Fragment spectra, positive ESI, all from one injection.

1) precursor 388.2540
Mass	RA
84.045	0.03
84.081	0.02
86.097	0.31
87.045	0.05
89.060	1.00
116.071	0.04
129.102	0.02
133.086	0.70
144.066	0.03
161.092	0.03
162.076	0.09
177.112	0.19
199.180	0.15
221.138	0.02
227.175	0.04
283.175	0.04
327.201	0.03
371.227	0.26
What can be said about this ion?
The ion is C16H38NO9+. Estimated probability 0.99. Retention 3.8 min.

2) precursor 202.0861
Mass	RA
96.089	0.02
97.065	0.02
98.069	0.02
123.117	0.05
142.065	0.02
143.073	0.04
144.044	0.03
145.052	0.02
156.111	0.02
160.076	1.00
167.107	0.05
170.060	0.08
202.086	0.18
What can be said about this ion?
The ion is C12H12NO2+. Estimated probability 0.99. Retention 3.8 min.

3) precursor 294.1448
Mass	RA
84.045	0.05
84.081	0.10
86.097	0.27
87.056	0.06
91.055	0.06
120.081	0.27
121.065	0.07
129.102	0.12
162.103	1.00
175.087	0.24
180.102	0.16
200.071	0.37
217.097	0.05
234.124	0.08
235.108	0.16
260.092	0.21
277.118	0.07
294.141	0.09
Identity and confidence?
Ion C14H20N3O4+, likely [M+H]+ of C14H19N3O4; structure open. Estimated probability 0.97. Retention 3.6 min.
Ranked candidates for C14H19N3O4 [M+H]+: COC(=O)C(Cc1ccccc1)NC(=O)C(N)CC(N)=O (in silico), p=0.21; methyl 2,4,6-triamino-2-benzyl-3,6-dioxohexanoate, COC(=O)C(N)(Cc1ccccc1)C(=O)C(N)CC(N)=O, p=0.04; something else, p=0.75

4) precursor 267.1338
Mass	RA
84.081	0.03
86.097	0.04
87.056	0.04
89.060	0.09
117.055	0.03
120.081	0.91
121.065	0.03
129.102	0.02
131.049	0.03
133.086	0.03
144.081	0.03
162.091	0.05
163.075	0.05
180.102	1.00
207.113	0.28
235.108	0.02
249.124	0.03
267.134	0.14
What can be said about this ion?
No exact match. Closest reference: 3-hydroxypentanoyl phenylalanine, CCC(O)CC(=O)NC(Cc1ccccc1)C(=O)O ([M+H]+ 266.1387), shifted by +0.9952 (+N -CH). Formula C13H18N2O4, [M+H]+. Treat the relationship as a lead only. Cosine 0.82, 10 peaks. Retention 3.5 min.

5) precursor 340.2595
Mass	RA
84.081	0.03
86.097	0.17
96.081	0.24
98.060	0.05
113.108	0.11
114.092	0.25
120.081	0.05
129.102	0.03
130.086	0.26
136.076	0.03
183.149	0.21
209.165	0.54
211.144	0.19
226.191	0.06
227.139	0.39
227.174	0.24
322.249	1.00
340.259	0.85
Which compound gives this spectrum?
The ion is C18H34N3O3+. Estimated probability 0.99. Retention 3.7 min.

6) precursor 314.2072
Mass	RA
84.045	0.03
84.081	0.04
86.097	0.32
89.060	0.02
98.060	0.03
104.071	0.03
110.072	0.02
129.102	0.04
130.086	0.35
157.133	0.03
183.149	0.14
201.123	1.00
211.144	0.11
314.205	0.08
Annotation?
Ion C15H28N3O4+, likely [M+H]+ of C15H27N3O4; structure open. Estimated probability 0.97. Retention 3.2 min.

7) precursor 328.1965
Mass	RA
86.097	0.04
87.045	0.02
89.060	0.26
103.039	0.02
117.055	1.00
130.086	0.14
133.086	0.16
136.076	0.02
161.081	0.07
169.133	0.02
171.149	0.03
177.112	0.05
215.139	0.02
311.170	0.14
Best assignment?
The ion is C13H30NO8+. Estimated probability 0.99. Retention 3.7 min.

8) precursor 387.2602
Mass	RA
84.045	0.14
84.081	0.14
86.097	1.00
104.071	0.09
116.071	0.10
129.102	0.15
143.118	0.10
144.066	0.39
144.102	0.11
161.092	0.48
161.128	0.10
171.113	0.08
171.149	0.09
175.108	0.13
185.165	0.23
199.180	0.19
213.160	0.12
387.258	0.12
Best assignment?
Ion C18H35N4O5+, likely [M+H]+ of C18H34N4O5; structure open. Estimated probability 0.98. Retention 3.4 min.

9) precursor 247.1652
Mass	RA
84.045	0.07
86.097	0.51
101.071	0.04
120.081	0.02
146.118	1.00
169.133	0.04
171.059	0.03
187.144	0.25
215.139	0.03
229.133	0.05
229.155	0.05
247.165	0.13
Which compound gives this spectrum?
Ion C11H23N2O4+, likely [M+H]+ of C11H22N2O4; structure open. Likely class: Carboxylic acids and derivatives. Estimated probability 0.99. Retention 3.5 min.
Ranked candidates for C11H22N2O4 [M+H]+: CCC(C)C(NC(=O)C(N)C(C)O)C(=O)OC (in silico), p=0.07; COC(=O)C(CC(C)C)NC(=O)C(N)C(C)O (in silico), p=0.06; something else, p=0.87

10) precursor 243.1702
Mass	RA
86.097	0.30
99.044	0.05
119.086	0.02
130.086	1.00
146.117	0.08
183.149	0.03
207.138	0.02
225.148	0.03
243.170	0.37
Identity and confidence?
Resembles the [M+H]+ spectrum of Leucylproline (CC(C)CC(N)C(=O)N1CCCC1C(=O)O, m/z 229.1547); the precursor differs by +CH2. Likely C12H22N2O3, observed as [M+H]+. Treat the relationship as a lead only. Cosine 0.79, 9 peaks. Retention 3.8 min.

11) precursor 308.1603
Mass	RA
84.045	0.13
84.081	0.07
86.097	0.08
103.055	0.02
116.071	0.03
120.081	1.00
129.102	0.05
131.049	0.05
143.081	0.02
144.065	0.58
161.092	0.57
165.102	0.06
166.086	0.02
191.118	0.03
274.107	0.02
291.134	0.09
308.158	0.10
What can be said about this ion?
Level 3: related to the [M+H]+ ion of Phe-Gln, NC(=O)CCC(NC(=O)C(N)Cc1ccccc1)C(=O)O, with +CH2 (+14.0157 Da). So [M+H]+ of C15H21N3O4. Suggests one more CH2 (methylated form or homolog). Treat the relationship as a lead only. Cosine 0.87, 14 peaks. Retention 3.0 min.

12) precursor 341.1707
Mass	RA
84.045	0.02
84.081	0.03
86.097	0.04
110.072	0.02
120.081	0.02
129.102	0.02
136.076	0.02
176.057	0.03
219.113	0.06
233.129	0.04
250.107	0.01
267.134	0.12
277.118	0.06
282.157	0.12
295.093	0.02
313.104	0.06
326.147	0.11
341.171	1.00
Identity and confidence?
Tentative composition C16H25N2O6+. Estimated probability 0.65. Retention 2.9 min.

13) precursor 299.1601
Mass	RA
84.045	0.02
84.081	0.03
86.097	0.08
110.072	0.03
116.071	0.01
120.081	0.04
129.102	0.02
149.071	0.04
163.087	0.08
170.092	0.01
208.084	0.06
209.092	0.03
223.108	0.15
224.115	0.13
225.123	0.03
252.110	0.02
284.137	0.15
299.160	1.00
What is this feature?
Tentative composition C14H23N2O5+. Another ion of the same compound would help confirm this. Estimated probability 0.68. Retention 3.4 min.

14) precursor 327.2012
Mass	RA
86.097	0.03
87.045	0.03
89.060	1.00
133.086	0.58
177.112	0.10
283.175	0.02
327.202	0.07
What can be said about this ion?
The ion is C14H31O8+. Estimated probability 1.00. Retention 3.2 min.

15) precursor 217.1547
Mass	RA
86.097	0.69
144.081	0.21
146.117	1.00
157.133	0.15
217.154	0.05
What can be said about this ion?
Ion C10H21N2O3+, likely [M+H]+ of C10H20N2O3; structure open. Likely class: Carboxylic acids and derivatives. Estimated probability 0.98. Retention 3.4 min.

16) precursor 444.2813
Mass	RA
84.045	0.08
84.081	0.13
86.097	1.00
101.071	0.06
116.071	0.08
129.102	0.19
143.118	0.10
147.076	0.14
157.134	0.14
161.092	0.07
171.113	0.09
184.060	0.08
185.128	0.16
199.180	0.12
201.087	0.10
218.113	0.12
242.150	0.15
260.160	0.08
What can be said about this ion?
Ion C20H38N5O6+, likely [M+H]+ of C20H37N5O6; structure open. Estimated probability 0.90. Retention 3.8 min.

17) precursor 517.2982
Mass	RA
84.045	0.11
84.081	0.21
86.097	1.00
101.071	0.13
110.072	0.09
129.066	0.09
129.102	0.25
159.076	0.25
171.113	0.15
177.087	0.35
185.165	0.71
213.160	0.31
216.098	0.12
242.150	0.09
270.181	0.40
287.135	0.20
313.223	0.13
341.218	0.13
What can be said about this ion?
Ion C22H41N6O8+, likely [M+H]+ of C22H40N6O8; structure open. Estimated probability 0.99. Retention 2.8 min.

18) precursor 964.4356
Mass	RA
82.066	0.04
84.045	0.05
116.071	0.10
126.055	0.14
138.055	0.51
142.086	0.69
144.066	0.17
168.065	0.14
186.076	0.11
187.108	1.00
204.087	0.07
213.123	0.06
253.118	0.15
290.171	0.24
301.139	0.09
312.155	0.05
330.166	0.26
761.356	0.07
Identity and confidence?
Ion C40H66N7O20+, likely [M+H]+ of C40H65N7O20; structure open. Estimated probability 0.91. Retention 3.7 min.

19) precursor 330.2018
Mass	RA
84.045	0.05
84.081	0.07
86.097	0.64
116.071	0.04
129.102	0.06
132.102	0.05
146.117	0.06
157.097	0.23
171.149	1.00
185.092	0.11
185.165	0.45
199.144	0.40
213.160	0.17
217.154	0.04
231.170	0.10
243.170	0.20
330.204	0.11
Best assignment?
Ion C15H28N3O5+, likely [M+H]+ of C15H27N3O5; structure open. Estimated probability 0.99. Retention 3.8 min.

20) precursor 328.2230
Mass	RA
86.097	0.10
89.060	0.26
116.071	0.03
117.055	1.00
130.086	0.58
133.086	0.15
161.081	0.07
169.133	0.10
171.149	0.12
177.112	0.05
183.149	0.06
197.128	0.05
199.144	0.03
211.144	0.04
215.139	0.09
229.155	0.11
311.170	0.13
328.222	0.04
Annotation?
Ion C16H30N3O4+, likely [M+H]+ of C16H29N3O4; structure open. Estimated probability 0.94. Retention 3.6 min.

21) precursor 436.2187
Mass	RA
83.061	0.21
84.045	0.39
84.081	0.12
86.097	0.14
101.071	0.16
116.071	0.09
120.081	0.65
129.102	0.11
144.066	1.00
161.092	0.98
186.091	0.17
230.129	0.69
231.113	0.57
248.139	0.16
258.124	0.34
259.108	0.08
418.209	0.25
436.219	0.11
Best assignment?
Ion C20H30N5O6+, likely [M+H]+ of C20H29N5O6; structure open. Estimated probability 1.00. Retention 3.1 min.
Ranked candidates for C20H29N5O6 [M+H]+: COC(=O)C(CCC(N)=O)NC(=O)C(Cc1ccccc1)NC(=O)C(N)CCC(N)=O (in silico), p=0.17; something else, p=0.83

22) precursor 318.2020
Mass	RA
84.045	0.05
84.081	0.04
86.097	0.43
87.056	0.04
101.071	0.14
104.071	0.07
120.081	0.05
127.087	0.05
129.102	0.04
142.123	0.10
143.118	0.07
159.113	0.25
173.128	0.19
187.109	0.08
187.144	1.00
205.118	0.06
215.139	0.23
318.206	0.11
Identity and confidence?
Ion C14H28N3O5+, likely [M+H]+ of C14H27N3O5; structure open. Estimated probability 0.98. Retention 3.1 min.

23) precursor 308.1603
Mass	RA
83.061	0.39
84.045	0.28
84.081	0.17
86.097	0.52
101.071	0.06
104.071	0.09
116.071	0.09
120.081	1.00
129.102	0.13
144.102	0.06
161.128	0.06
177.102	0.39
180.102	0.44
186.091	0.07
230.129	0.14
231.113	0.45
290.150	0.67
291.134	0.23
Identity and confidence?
Ion C15H22N3O4+, likely [M+H]+ of C15H21N3O4; structure open. Estimated probability 0.99. Retention 3.8 min.
Ranked candidates for C15H21N3O4 [M+H]+: COC(=O)C(Cc1ccccc1)NC(=O)C(N)CCC(N)=O (in silico), p=0.21; something else, p=0.79

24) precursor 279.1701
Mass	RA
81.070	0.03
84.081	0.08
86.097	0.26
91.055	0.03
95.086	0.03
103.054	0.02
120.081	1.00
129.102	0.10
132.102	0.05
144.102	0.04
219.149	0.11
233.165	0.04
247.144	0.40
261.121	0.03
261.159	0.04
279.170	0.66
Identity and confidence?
The ion is C15H23N2O3+. Estimated probability 1.00. Retention 3.8 min.

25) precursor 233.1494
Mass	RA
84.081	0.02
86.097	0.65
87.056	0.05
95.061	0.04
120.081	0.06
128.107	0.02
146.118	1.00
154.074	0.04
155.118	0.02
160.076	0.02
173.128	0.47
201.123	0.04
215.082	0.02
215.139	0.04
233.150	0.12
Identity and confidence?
The ion is C10H21N2O4+. Likely class: Carboxylic acids and derivatives. Estimated probability 1.00. Retention 3.2 min.

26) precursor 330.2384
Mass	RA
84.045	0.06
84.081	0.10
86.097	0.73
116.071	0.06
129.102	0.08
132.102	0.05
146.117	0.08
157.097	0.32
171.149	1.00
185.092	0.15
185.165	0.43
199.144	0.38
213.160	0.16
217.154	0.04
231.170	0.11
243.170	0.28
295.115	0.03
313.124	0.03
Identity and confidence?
Ion C16H32N3O4+, likely [M+H]+ of C16H31N3O4; structure open. Estimated probability 0.94. Retention 3.8 min.
Ranked candidates for C16H31N3O4 [M+H]+: Leu-Val-Val, CC(C)CC(N)C(=O)NC(C(=O)NC(C(=O)O)C(C)C)C(C)C, p=0.08; Ile-Val-Val, CCC(C)C(N)C(=O)NC(C(=O)NC(C(=O)O)C(C)C)C(C)C, p=0.04; something else, p=0.88

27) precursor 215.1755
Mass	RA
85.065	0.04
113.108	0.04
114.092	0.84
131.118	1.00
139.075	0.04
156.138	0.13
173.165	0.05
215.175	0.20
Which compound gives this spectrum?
Ion C11H23N2O2+, likely [M+H]+ of C11H22N2O2; structure open. Estimated probability 0.99. Retention 3.6 min.

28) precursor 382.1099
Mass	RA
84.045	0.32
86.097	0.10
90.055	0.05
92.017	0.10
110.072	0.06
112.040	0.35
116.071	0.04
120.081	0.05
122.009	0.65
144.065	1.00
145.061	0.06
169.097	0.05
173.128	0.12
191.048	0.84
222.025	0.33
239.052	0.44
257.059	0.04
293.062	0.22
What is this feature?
Ion C13H24N3O6S2+, likely [M+H]+ of C13H23N3O6S2; structure open. Estimated probability 0.97. Retention 3.2 min.

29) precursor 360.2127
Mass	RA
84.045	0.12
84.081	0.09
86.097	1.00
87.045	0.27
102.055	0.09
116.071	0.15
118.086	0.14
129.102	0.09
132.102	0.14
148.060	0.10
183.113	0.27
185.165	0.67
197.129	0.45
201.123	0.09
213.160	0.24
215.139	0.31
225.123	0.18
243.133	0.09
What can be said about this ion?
Ion C16H30N3O6+, likely [M+H]+ of C16H29N3O6; structure open. Estimated probability 1.00. Retention 3.2 min.
Ranked candidates for C16H29N3O6 [M+H]+: Glu-Leu-Val, CC(C)CC(NC(=O)C(N)CCC(=O)O)C(=O)NC(C(=O)O)C(C)C, p=0.08; Ile-Glu-Val, CCC(C)C(N)C(=O)NC(CCC(=O)O)C(=O)NC(C(=O)O)C(C)C, p=0.06; Glu-Ile-Val, CCC(C)C(NC(=O)C(N)CCC(=O)O)C(=O)NC(C(=O)O)C(C)C, p=0.06; Leu-Glu-Val, CC(C)CC(N)C(=O)NC(CCC(=O)O)C(=O)NC(C(=O)O)C(C)C, p=0.06; Leu-Val-Glu, CC(C)CC(N)C(=O)NC(C(=O)NC(CCC(=O)O)C(=O)O)C(C)C, p=0.03; something else, p=0.71

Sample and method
Source given for the study: environmental samples
Instrument: Q Exactive
Run details: extract: PPL solid-phase extraction; material: seawater dissolved organic matter
Project: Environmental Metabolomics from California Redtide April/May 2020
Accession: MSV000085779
